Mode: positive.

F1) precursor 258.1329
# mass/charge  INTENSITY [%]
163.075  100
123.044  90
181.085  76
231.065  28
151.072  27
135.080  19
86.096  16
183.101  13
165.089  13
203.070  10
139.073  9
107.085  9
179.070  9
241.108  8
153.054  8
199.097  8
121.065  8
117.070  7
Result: Fragment formulas: 181.085 C10H13O3+, 163.075 C10H11O2+, 123.044 C7H7O2+. C12H20NO5+; most likely C12H16O5 as [M+NH4]+. No structure assigned. Estimated probability 0.95. Eluted at 3.2 min.

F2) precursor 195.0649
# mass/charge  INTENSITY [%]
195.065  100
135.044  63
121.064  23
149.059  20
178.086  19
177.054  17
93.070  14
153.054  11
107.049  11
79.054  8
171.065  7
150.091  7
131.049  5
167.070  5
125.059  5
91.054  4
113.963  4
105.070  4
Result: Main product ions: 177.054 C10H9O3+, 153.054 C8H9O3+, 149.059 C9H9O2+, 135.044 C8H7O2+, 121.064 C8H9O+, 93.070 C7H9+. Composition C10H11O4+; not identified further. Estimated probability 1.00. Eluted at 3.2 min.

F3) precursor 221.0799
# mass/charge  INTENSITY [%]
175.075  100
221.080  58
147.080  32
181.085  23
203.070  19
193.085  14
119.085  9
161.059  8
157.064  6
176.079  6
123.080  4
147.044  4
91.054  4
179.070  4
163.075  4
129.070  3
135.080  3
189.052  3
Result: Fragments: 175.075 C11H11O2+, 147.080 C10H11O+. Composition C12H13O4+; not identified further. Estimated probability 1.00. Eluted at 3.2 min.

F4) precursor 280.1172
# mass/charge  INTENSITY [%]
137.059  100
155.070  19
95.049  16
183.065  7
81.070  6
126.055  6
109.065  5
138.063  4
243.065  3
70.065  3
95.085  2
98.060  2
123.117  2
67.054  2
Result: Peaks explained: 183.065 C9H11O4+, 155.070 C8H11O3+, 137.059 C8H9O2+, 95.049 C6H7O+. Composition C14H18NO5+; not identified further. Estimated probability 0.97. Eluted at 3.2 min.

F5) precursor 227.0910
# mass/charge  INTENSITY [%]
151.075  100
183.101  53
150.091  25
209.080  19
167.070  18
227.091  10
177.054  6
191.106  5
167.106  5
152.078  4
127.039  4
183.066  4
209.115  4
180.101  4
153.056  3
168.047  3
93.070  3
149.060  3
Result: Fragments: 209.080 C11H13O4+, 183.101 C10H15O3+, 177.054 C10H9O3+, 167.070 C9H11O3+, 151.075 C9H11O2+, 127.039 C6H7O3+. C11H15O5+; most likely C11H14O5 as [M+H]+. No structure assigned. Estimated probability 0.94. Eluted at 3.2 min.
Structure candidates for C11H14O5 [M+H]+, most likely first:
- COC1=CC(=O)OC2(C)OCC(C)C(O)=C12: 7%
- Sarracenin, COC(=O)C1=COC2OC3CC1C2C(C)O3: 3%
- COC(=O)C1=COC2OC3OC(C)CC2C13: 3%
- something else: 87%

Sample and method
Species: Alternaria
Instrument: Q Exactive
Extract: ethyl acetate
Time: 3 weeks
Material: fungal culture extract
Method: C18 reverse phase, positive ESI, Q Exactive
Dataset: Chemical and Genetic Fungal Diversity
Keywords: LCMS, ALTERNARIA
